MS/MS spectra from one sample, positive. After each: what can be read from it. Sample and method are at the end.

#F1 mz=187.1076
S, over 50%: [70.065 [C4H8N+]]
W, up to 15%: [95.060 [C5H7N2+ (loss of C3H8O3)], 109.076 [C6H9N2+ (loss of C2H6O3)], 187.107 [precursor]]
Call: Composition C8H15N2O3+; not identified further. Possibly formed in the source. Confidence 1.00. RT 421 s. CE 50.

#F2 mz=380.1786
S, over 50%: [267.096 [C10H16N2NaO5+], 380.180 [precursor]]
M, 15 to 50%: [62.073, 65.944, 70.065 [C4H8N+], 71.012 [C3H3O2+], 144.939, 152.033 [C5H7NNaO3+], 170.042 [C5H9NNaO4+], 177.096]
Call: Likely formula C16H27N3O6 ([M+Na]+, ion C16H27N3NaO6+). Confidence 0.93. RT 422 s. CE 50.

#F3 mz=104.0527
S, over 50%: [56.049 [C3H6N+ (loss of CH4S)], 61.011 [C2H5S+ (loss of C2H5N)]]
W, up to 15%: [58.065 [C3H8N+ (loss of CH2S)]]
Call: Likely formula C4H9NS ([M+H]+, ion C4H10NS+). Confidence 0.94. RT 422 s. CE 50.
Structure candidates for C4H9NS [M+H]+, most likely first: CSCCC=N (in silico) (17%); 1-(methylsulfanylmethyl)aziridine, CSCN1CC1 (10%); N-(methylsulfanylmethyl)ethenamine, C=CNCSC (5%); not listed (68%)

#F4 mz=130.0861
S, over 50%: [84.081 [C5H10N+ (loss of CH2O2)]]
M, 15 to 50%: [84.044 [C4H6NO+ (loss of C2H6O)], 130.086 [precursor]]
W, up to 15%: [56.050 [C3H6N+ (loss of C3H6O2)], 70.065 [C4H8N+ (loss of C2H4O2)]]
Call: Composition C6H12NO2+; not identified further. Possibly formed in the source. Confidence 1.00. RT 422 s. CE 50.

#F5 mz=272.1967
S, over 50%: [70.065 [C4H8N+]]
W, up to 15%: [58.065 [C3H8N+], 72.081 [C4H10N+], 84.081 [C5H10N+], 110.096 [C7H12N+], 169.133 [C9H17N2O+]]
Call: Likely formula C13H25N3O3 ([M+H]+, ion C13H26N3O3+). Confidence 0.91. RT 422 s. CE 50.

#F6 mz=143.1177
S, over 50%: [86.096 [C5H12N+ (loss of C2H3NO)]]
M, 15 to 50%: [44.050 [C2H6N+ (loss of C5H9NO)], 69.070 [C5H9+ (loss of C2H6N2O)], 72.081 [C4H10N+ (loss of C3H5NO)]]
W, up to 15%: [70.065 [C4H8N+ (loss of C3H7NO)], 75.055 [C2H7N2O+ (loss of C5H8)]]
Call: Composition C7H15N2O+; not identified further. Confidence 1.00. RT 422 s. CE 50.

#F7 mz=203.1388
S, over 50%: [86.096 [C5H12N+]]
M, 15 to 50%: [84.081 [C5H10N+], 132.102 [C6H14NO2+ (loss of C3H5NO)]]
W, up to 15%: [51.955, 70.065 [C4H8N+], 73.107, 141.050]
Call: Likely formula C9H18N2O3 ([M+H]+, ion C9H19N2O3+). Confidence 0.94. RT 423 s. CE 50.
Structure candidates for C9H18N2O3 [M+H]+, most likely first: Ala-Ile, CCC(C)C(NC(=O)C(C)N)C(=O)O (23%); Ala-Leu, CC(C)CC(NC(=O)C(C)N)C(=O)O (4%); not listed (73%)

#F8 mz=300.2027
S, over 50%: [70.065 [C4H8N+], 98.096 [C6H12N+]]
M, 15 to 50%: [72.081 [C4H10N+], 300.203 [precursor]]
W, up to 15%: [54.025, 55.054 [C4H7+], 81.070 [C6H9+], 83.032, 84.081 [C5H10N+], 112.088, 115.966, 126.091 [C7H12NO+], 141.102 [C7H13N2O+], 142.086 [C7H12NO2+], 158.092 [C6H12N3O2+], 175.120, 283.179, 283.788]
Call: Likely formula C13H25N5O3 ([M+H]+, ion C13H26N5O3+). Confidence 0.84. RT 423 s. CE 50.

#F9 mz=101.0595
S, over 50%: [55.054 [C4H7+ (loss of CH2O2)]]
M, 15 to 50%: [59.049 [C3H7O+ (loss of C2H2O)], 101.060 [precursor]]
W, up to 15%: [83.049 [C5H7O+ (loss of H2O)]]
Call: Likely formula C5H8O2 ([M+H]+, ion C5H9O2+). Confidence 0.99. RT 423 s. CE 50.
Structure candidates for C5H8O2 [M+H]+, most likely first: 5-valerolactone, O=C1CCCCO1 (44%); Gamma-Valerolactone, CC1CCC(=O)O1 (5%); not listed (51%)

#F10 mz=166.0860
S, over 50%: [120.081 [C8H10N+ (loss of CH2O2)]]
W, up to 15%: [103.054 [C8H7+ (loss of CH5NO2)]]
Call: Phenylalanine, C9H11NO2, [M+H]+, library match (level 2). SMILES NC(Cc1ccccc1)C(=O)O A positional isomer or stereoisomer could give the same spectrum. RT 423 s. CE 50.

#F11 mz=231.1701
S, over 50%: [72.081 [C4H10N+], 86.096 [C5H12N+]]
W, up to 15%: [55.054 [C4H7+], 69.070, 70.065 [C4H8N+]]
Call: Neutral formula C11H22N2O3 ([M+H]+); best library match ValylIsoleucine, SMILES CCC(C)C(NC(=O)C(N)C(C)C)C(=O)O. Isomers are not excluded. RT 423 s. CE 50.

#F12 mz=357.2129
S, over 50%: [70.065 [C4H8N+], 84.081 [C5H10N+]]
M, 15 to 50%: [72.081 [C4H10N+], 84.044 [C4H6NO+], 129.102 [C6H13N2O+], 130.086 [C6H12NO2+], 141.102, 147.113 [C6H15N2O2+], 183.113 [C9H15N2O2+], 357.209 [precursor]]
W, up to 15%: [85.039, 86.097 [C5H12N+], 138.092, 183.146, 211.108 [C10H15N2O3+]]
Call: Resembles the [M+H]+ spectrum of PyroGlu-Pro-Lys (NCCCCC(NC(=O)C1CCCN1C(=O)C1CCC(=O)N1)C(=O)O, m/z 355.1976); the precursor differs by +H2. 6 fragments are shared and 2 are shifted. Formula C16H28N4O5, [M+H]+. Probably two more hydrogens (a reduced form); the site is not known. Treat the relationship as a lead only. RT 423 s. CE 50.

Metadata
Sample origin: Escherichia coli
Instrument: Thermo Orbitrap Exploris 240
Dose: 4x MIC
Strain: clinical isolate
Material: culture supernatant
Time: 2 h
Data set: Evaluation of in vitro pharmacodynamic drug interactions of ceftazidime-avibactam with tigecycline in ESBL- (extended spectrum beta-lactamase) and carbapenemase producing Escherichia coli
